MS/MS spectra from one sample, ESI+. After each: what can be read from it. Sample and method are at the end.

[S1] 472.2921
70.0651:6.3 [C4H8N+]
72.0438:3.9
79.0539:4.0
81.0700:10.8 [C6H9+]
87.0435:3.5
90.0550:49.5 [C3H8NO2+]
91.0551:4.0 [C7H7+]
93.0697:5.3 [C7H9+]
95.0857:15.6 [C7H11+]
97.1017:3.4
104.0710:5.3 [C4H10NO2+]
105.0699:4.3 [C8H9+]
107.0857:7.1 [C8H11+]
109.1012:8.5 [C8H13+]
119.0860:4.9 [C9H11+]
121.1018:9.5 [C9H13+]
131.0859:4.3 [C10H11+]
133.1013:4.3 [C10H13+]
135.1169:6.2 [C10H15+]
145.1010:4.3 [C11H13+]
147.1166:3.9
229.1552:9.0
287.2014:7.1
319.2274:3.5
337.2389:9.9
350.2696:18.0 [C21H36NO3+]
351.2732:5.0
363.9902:3.5
382.2957:100.0 [C22H40NO4+]
383.2996:22.9
408.2752:4.1 [C23H38NO5+]
422.2538:6.9 [C23H36NO6+]
425.0174:3.5
454.2813:14.0 [C24H40NO7+]
455.2845:4.2
472.2913:88.3 [C24H42NO8+ precursor]
Result: The ion is C24H42NO8+. Likely class: Carboxylic acids and derivatives. Elutes at 9.4 min.

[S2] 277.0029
97.0108:2.9 [C5H5S+]
110.9896:3.3 [C5H3OS+]
139.0209:2.3 [C7H7OS+]
153.0005:6.1 [C7H5O2S+]
154.0080:2.8 [C7H6O2S+•]
156.9772:2.0 [C6H5OS2+]
167.0170:3.7
182.9939:2.8 [C8H7OS2+]
184.9728:5.8 [C7H5O2S2+]
185.9802:6.8 [C7H6O2S2+•]
186.9875:7.6 [C7H7O2S2+]
195.0116:3.3 [C9H7O3S+]
196.9726:2.5 [C8H5O2S2+]
198.9877:2.1 [C8H7O2S2+]
201.0038:5.9 [C8H9O2S2+]
202.0110:5.0 [C8H10O2S2+•]
210.9881:2.6 [C9H7O2S2+]
212.9678:15.3 [C8H5O3S2+]
213.9751:20.2 [C8H6O3S2+•]
214.9825:9.4 [C8H7O3S2+]
215.9754:2.3
218.9606:3.3 [C7H7O2S3+]
227.9902:2.7 [C9H8O3S2+•]
228.9444:3.4 [C8H5O2S3+]
228.9993:9.2 [C9H9O3S2+]
230.0062:3.1 [C9H10O3S2+•]
231.9675:3.5 [C8H8O2S3+•]
233.9831:3.7 [C8H10O2S3+•]
243.9677:4.0 [C9H8O2S3+•]
246.9550:21.4 [C8H7O3S3+]
246.9898:2.8
247.9580:2.4
258.9913:2.4 [C10H11O2S3+]
261.9782:6.6 [C9H10O3S3+•]
274.9867:2.8
277.0020:100.0 [C10H13O3S3+ precursor]
Result: Likely formula C10H12O3S3 ([M+H]+, ion C10H13O3S3+). Elutes at 9.7 min.

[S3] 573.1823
70.0655:5.4 [C4H8N+]
83.0491:7.2 [C5H7O+]
91.0543:26.8 [C7H7+]
116.0716:4.9
119.0856:100.0
120.0888:5.0
199.0239:5.5
227.0190:4.3
229.1561:4.2
261.0064:14.0
295.1093:14.4
312.1351:45.7
313.1391:11.3
377.0562:13.8
455.1029:10.1 [C19H13F2N8O4+]
474.7470:7.9
495.1347:10.4 [C22H17F2N8O4+]
573.1799:55.7 [C28H23F2N8O4+ precursor]
Result: The ion is best explained as C28H23F2N8O4+. Elutes at 10.2 min.

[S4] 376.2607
125.0709:3.9 [C6H9N2O+]
126.0545:3.4 [C6H8NO2+]
191.1183:2.2 [C11H15N2O+]
208.1445:5.6 [C11H18N3O+]
209.1284:19.0 [C11H17N2O2+]
210.1162:1.7
210.1325:3.1
218.1285:10.7 [C12H16N3O+]
219.1135:2.6 [C12H15N2O2+]
274.1924:1.0
275.1756:10.5 [C16H23N2O2+]
276.1799:1.5
292.2020:20.5 [C16H26N3O2+]
293.1862:8.3 [C16H25N2O3+]
294.1904:1.1
302.1860:16.7 [C17H24N3O2+]
303.1904:3.3
376.2590:100.0 [C21H34N3O3+ precursor]
Result: The ion is C21H34N3O3+. Likely class: Benzene and substituted derivatives. Elutes at 9.6 min.

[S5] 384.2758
72.0443:3.7
79.0540:6.0 [C6H7+]
81.0699:8.6 [C6H9+]
83.0856:4.4 [C6H11+]
90.0549:26.3 [C3H8NO2+]
91.0547:4.6 [C7H7+]
93.0698:9.3 [C7H9+]
95.0854:8.2 [C7H11+]
105.0701:3.0
107.0856:6.8 [C8H11+]
109.1012:3.4
119.0858:3.2
121.1011:18.6 [C9H13+]
133.1008:4.0 [C10H13+]
135.1170:13.1 [C10H15+]
147.1169:6.8 [C11H15+]
149.1323:3.8
277.2164:18.2 [C18H29O2+]
348.2536:16.5 [C21H34NO3+]
349.2579:3.8
366.2638:100.0 [C21H36NO4+]
367.2674:23.2
384.2747:12.5 [C21H38NO5+ precursor]
Result: The ion is C21H38NO5+. Elutes at 10.2 min.

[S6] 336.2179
91.0550:9.3 [C7H7+ benzyl/tropylium]
119.0492:15.9 [C8H7O+]
123.0437:17.0 [C7H7O2+]
136.0757:86.4 [C8H10NO+ tyrosine immonium]
137.0787:9.4
147.0440:9.6 [C9H7O2+]
155.1429:5.8 [C10H19O+]
165.0544:32.4 [C9H9O3+]
182.0810:100.0 [C9H12NO3+]
183.0845:9.9
290.2109:4.1 [C18H28NO2+]
317.9756:7.7
336.2173:6.0 [C19H30NO4+ precursor]
Result: Level 2: C10:0 N-Acyl Tyrosine | C19H29NO4 | [M+H]+ | CCCCCCCCCC(=O)NC(Cc1ccc(O)cc1)C(=O)O. Class: Organic acids and derivatives > Carboxylic acids and derivatives. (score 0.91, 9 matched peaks). Elutes at 9.6 min.

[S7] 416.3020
70.0649:3.9
83.0853:5.4 [C6H11+]
84.0438:5.2 [C4H6NO+]
96.0442:30.7 [C5H6NO+]
97.0285:4.3 [C5H5O2+]
98.0604:7.1 [C5H8NO+]
99.0435:4.5 [C5H7O2+]
108.0441:3.8
109.0281:4.3 [C6H5O2+]
116.0707:3.6
126.0549:35.1 [C6H8NO2+]
144.0652:100.0 [C6H10NO3+]
145.0676:7.3
332.2581:8.1 [C21H34NO2+]
350.2691:12.1 [C21H36NO3+]
380.2795:7.8 [C22H38NO4+]
398.2894:32.6 [C22H40NO5+]
399.2920:5.5
416.3009:27.4 [C22H42NO6+ precursor]
Result: Tentative composition C22H42NO6+. Elutes at 9.7 min.

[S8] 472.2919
70.0652:10.2 [C4H8N+]
81.0699:15.6 [C6H9+]
85.0645:3.6
87.0439:5.3 [C4H7O2+]
90.0551:58.8 [C3H8NO2+]
91.0554:5.3
93.0699:10.0 [C7H9+]
95.0852:19.1 [C7H11+]
104.0701:6.3 [C4H10NO2+]
105.0701:7.5 [C8H9+]
107.0862:8.2 [C8H11+]
109.1012:14.7 [C8H13+]
119.0856:5.9 [C9H11+]
121.1015:13.6 [C9H13+]
123.1166:4.7 [C9H15+]
131.0865:5.2
133.1017:4.6 [C10H13+]
135.1170:11.1 [C10H15+]
147.0795:5.5 [C10H11O+]
147.1172:5.7 [C11H15+]
159.1162:4.6 [C12H15+]
215.0196:6.2
229.1547:12.9
287.2005:8.6
337.2371:11.0 [C20H33O4+]
350.2682:13.7 [C21H36NO3+]
363.9894:13.6
379.0129:3.9
382.2951:95.7 [C22H40NO4+]
383.2984:26.7
422.2523:6.9 [C23H36NO6+]
425.0183:11.9
454.2789:19.5 [C24H40NO7+]
472.2901:100.0 [C24H42NO8+ precursor]
Result: The ion is C24H42NO8+. Likely class: Carboxylic acids and derivatives. Elutes at 9.4 min.

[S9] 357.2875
70.0651:15.8 [C4H8N+]
85.1013:2.2 [C6H13+]
95.0857:2.9 [C7H11+]
97.0764:1.7 [C5H9N2+]
109.1014:1.8 [C8H13+]
112.0869:9.4 [C5H10N3+]
114.1021:2.1 [C5H12N3+]
115.0862:4.0 [C5H11N2O+]
116.0707:19.3 [C5H10NO2+]
130.0972:5.0 [C5H12N3O+]
158.0923:17.3 [C6H12N3O2+]
175.1192:14.2 [C6H15N4O2+]
298.2391:5.9
340.2614:2.7
357.2863:100.0 [C18H37N4O3+ precursor]
Result: Level 2: Arg-C12:0 | C18H36N4O3 | [M+H]+ | CCCCCCCCCCCC(=O)NC(CCCN=C(N)N)C(=O)O The spectrum does not place double bonds or branches. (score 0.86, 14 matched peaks). Elutes at 8.8 min.

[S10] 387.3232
70.0650:47.7 [C4H8N+]
83.0860:3.2 [C6H11+]
97.0754:5.5
113.0714:4.4 [C5H9N2O+]
115.0866:100.0 [C5H11N2O+]
116.0705:34.9 [C5H10NO2+]
133.0977:6.3 [C5H13N2O2+]
141.0665:4.5
351.3008:9.3 [C21H39N2O2+]
369.3119:28.6 [C21H41N2O3+]
370.3124:7.5
387.3221:66.1 [C21H43N2O4+ precursor]
Result: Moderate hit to 3-hydroxyhexadecanoyl ornithine, CCCCCCCCCCCCCC(O)CC(=O)NC(CCCN)C(=O)O; C21H42N2O4 as [M+H]+. The formula is firmer than the structure. The spectrum does not separate it from (3-hydroxypentadecanoyl)lysine. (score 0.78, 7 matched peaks). Elutes at 10.2 min.

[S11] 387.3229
70.0649:47.7 [C4H8N+]
83.0851:3.7 [C6H11+]
97.0771:5.7
97.1001:3.6
113.0711:4.5 [C5H9N2O+]
115.0864:100.0 [C5H11N2O+]
116.0703:34.9 [C5H10NO2+]
119.0482:3.5
133.0969:4.2 [C5H13N2O2+]
141.0666:3.9
351.3010:10.6 [C21H39N2O2+]
369.3105:29.1 [C21H41N2O3+]
370.3146:8.9
387.3210:60.6 [C21H43N2O4+ precursor]
Result: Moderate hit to 3-hydroxyhexadecanoyl ornithine, CCCCCCCCCCCCCC(O)CC(=O)NC(CCCN)C(=O)O; C21H42N2O4 as [M+H]+. The formula is firmer than the structure. Ambiguous: (3-hydroxypentadecanoyl)lysine fits too. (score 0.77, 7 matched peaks). Elutes at 10.2 min.

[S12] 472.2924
72.0443:5.4 [C3H6NO+]
79.0539:5.1 [C6H7+]
81.0695:16.4 [C6H9+]
85.0650:3.9
87.0443:9.2 [C4H7O2+]
90.0549:61.9 [C3H8NO2+]
91.0558:6.8
93.0699:10.2 [C7H9+]
95.0855:20.9 [C7H11+]
104.0704:6.8 [C4H10NO2+]
105.0697:6.2 [C8H9+]
107.0857:9.4 [C8H11+]
109.1009:13.0 [C8H13+]
111.0809:4.2 [C7H11O+]
119.0854:5.9 [C9H11+]
121.1012:13.8 [C9H13+]
123.1167:4.4 [C9H15+]
131.0852:6.5 [C10H11+]
133.1010:5.1 [C10H13+]
135.1168:8.9 [C10H15+]
145.1017:6.0 [C11H13+]
147.0799:5.4 [C10H11O+]
147.1165:4.0 [C11H15+]
287.2007:7.2
319.2272:4.4 [C20H31O3+]
337.2363:9.9 [C20H33O4+]
350.2689:17.7 [C21H36NO3+]
351.2718:4.2
352.2856:3.8
382.2948:100.0 [C22H40NO4+]
383.2990:23.6
408.2739:5.4 [C23H38NO5+]
422.2548:6.8 [C23H36NO6+]
454.2801:14.3 [C24H40NO7+]
455.2832:4.3
472.2903:88.9 [C24H42NO8+ precursor]
Result: Likely formula C24H41NO8 ([M+H]+, ion C24H42NO8+). Likely class: Carboxylic acids and derivatives. Elutes at 9.2 min.

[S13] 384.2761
70.0649:10.2 [C4H8N+]
72.0441:3.0
79.0540:3.9
81.0696:6.4 [C6H9+]
83.0854:4.2 [C6H11+]
90.0551:22.8 [C3H8NO2+]
91.0543:3.4
93.0701:7.3 [C7H9+]
95.0854:6.0 [C7H11+]
107.0855:5.4 [C8H11+]
109.1016:3.2
115.0869:22.1
116.0704:5.4 [C5H10NO2+]
121.1012:13.9 [C9H13+]
133.1002:3.9
135.1170:9.2 [C10H15+]
147.1164:5.6 [C11H15+]
149.1330:3.3
277.2163:17.6 [C18H29O2+]
348.2538:16.9 [C21H34NO3+]
349.2574:3.2
366.2644:100.0 [C21H36NO4+]
367.2678:23.3
369.3110:9.5
384.2753:10.8 [C21H38NO5+ precursor]
Result: The ion is C21H38NO5+. Elutes at 10.2 min.

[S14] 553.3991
70.0645:21.6 [C4H8N+]
72.0804:4.6 [C4H10N+]
86.0965:11.0 [C5H12N+]
198.1851:5.6 [C12H24NO+]
215.1389:100.0 [C10H19N2O3+]
216.1431:8.6
226.1794:3.9
228.9989:5.0
328.2231:16.1 [C16H30N3O4+]
Result: Likely formula C29H52N4O6 ([M+H]+, ion C29H53N4O6+). Likely class: Polypeptides. Elutes at 10.2 min.

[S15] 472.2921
70.0646:7.6 [C4H8N+]
72.0437:5.4 [C3H6NO+]
79.0539:5.8 [C6H7+]
81.0695:18.8 [C6H9+]
83.0863:7.0 [C6H11+]
85.0648:7.2 [C5H9O+]
87.0441:6.7 [C4H7O2+]
90.0547:70.8 [C3H8NO2+]
93.0700:9.3 [C7H9+]
95.0858:23.2 [C7H11+]
104.0700:7.7 [C4H10NO2+]
105.0698:7.7 [C8H9+]
107.0853:11.6 [C8H11+]
109.1011:13.4 [C8H13+]
111.0799:4.8 [C7H11O+]
119.0855:6.4 [C9H11+]
121.1007:12.4 [C9H13+]
123.1168:6.1 [C9H15+]
131.0854:6.0 [C10H11+]
133.1005:5.6 [C10H13+]
135.1159:10.8 [C10H15+]
145.1005:6.7 [C11H13+]
147.0787:5.1
161.1318:5.8 [C12H17+]
267.9918:5.7
287.1997:8.1
319.2269:5.8 [C20H31O3+]
337.2383:10.4 [C20H33O4+]
350.2684:17.6 [C21H36NO3+]
382.2952:100.0 [C22H40NO4+]
383.2982:24.5
408.2742:6.0 [C23H38NO5+]
422.2536:8.9 [C23H36NO6+]
454.2793:15.6 [C24H40NO7+]
455.2816:4.7
472.2896:94.1 [C24H42NO8+ precursor]
Result: The ion is C24H42NO8+. Likely class: Carboxylic acids and derivatives. Elutes at 9.1 min.

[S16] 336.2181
91.0541:8.6 [C7H7+ benzyl/tropylium]
95.0853:4.4 [C7H11+]
119.0489:17.4 [C8H7O+]
123.0443:24.3 [C7H7O2+]
136.0757:98.0 [C8H10NO+ tyrosine immonium]
137.0786:7.2
147.0447:8.1 [C9H7O2+]
155.1437:5.2 [C10H19O+]
165.0546:32.3 [C9H9O3+]
182.0812:100.0 [C9H12NO3+]
183.0843:12.0
290.2119:4.1 [C18H28NO2+]
317.9735:8.6
336.2156:4.8 [C19H30NO4+ precursor]
Result: [M+H]+ of C10:0 N-Acyl Tyrosine (C19H29NO4); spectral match. CCCCCCCCCC(=O)NC(Cc1ccc(O)cc1)C(=O)O. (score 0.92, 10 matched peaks). Elutes at 9.6 min.

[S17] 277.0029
97.0106:2.3 [C5H5S+]
110.9906:3.0 [C5H3OS+]
153.0007:5.1 [C7H5O2S+]
154.0079:2.3 [C7H6O2S+•]
155.0161:2.0 [C7H7O2S+]
167.0166:3.0 [C8H7O2S+]
168.9780:2.0 [C7H5OS2+]
182.9936:2.0 [C8H7OS2+]
184.9724:5.3 [C7H5O2S2+]
185.9805:7.5 [C7H6O2S2+•]
186.9883:6.5 [C7H7O2S2+]
195.0123:2.5
196.9728:2.4 [C8H5O2S2+]
198.9872:2.1 [C8H7O2S2+]
201.0037:4.2 [C8H9O2S2+]
202.0115:5.7 [C8H10O2S2+•]
210.9882:2.5 [C9H7O2S2+]
212.9680:12.7 [C8H5O3S2+]
213.9752:18.6 [C8H6O3S2+•]
214.9823:11.0 [C8H7O3S2+]
218.9611:2.8 [C7H7O2S3+]
227.9910:3.3 [C9H8O3S2+•]
228.9451:2.4 [C8H5O2S3+]
228.9991:10.0 [C9H9O3S2+]
230.0052:3.7
231.9693:4.6
233.9842:4.2 [C8H10O2S3+•]
243.9677:3.1 [C9H8O2S3+•]
246.9560:20.3 [C8H7O3S3+]
246.9913:3.1 [C9H11O2S3+]
247.9583:2.8
248.9527:1.9
258.9915:2.3 [C10H11O2S3+]
261.9796:6.8
274.9867:2.6
277.0025:100.0 [C10H13O3S3+ precursor]
Result: Likely formula C10H12O3S3 ([M+H]+, ion C10H13O3S3+). Elutes at 9.7 min.

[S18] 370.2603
72.0441:6.1 [C3H6NO+]
79.0542:9.1 [C6H7+]
81.0705:11.9 [C6H9+]
90.0551:40.3 [C3H8NO2+]
91.0549:6.3 [C7H7+]
93.0699:9.2 [C7H9+]
95.0868:7.7
105.0698:6.9 [C8H9+]
107.0856:15.9 [C8H11+]
111.0804:7.6 [C7H11O+]
119.0861:9.9 [C9H11+]
121.1014:19.0 [C9H13+]
133.1003:7.5 [C10H13+]
135.1167:12.6 [C10H15+]
147.1166:14.3 [C11H15+]
227.1804:5.5
263.2007:32.4 [C17H27O2+]
334.2388:37.2
335.2429:9.8
352.2492:100.0 [C20H34NO4+]
353.2520:21.5
370.2597:15.2 [C20H36NO5+ precursor]
Result: The ion is C20H36NO5+. Elutes at 9.7 min.

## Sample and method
Source: Burkholderia
Acquired on: impact
Strain: Burkholderia cenocepacia J2315
Extract: solid-phase extraction
Medium: LB
Genotype: wild type
Dataset: Burkholderia trimethoprim LB
Keywords: Burkholderia, Trimethoprim
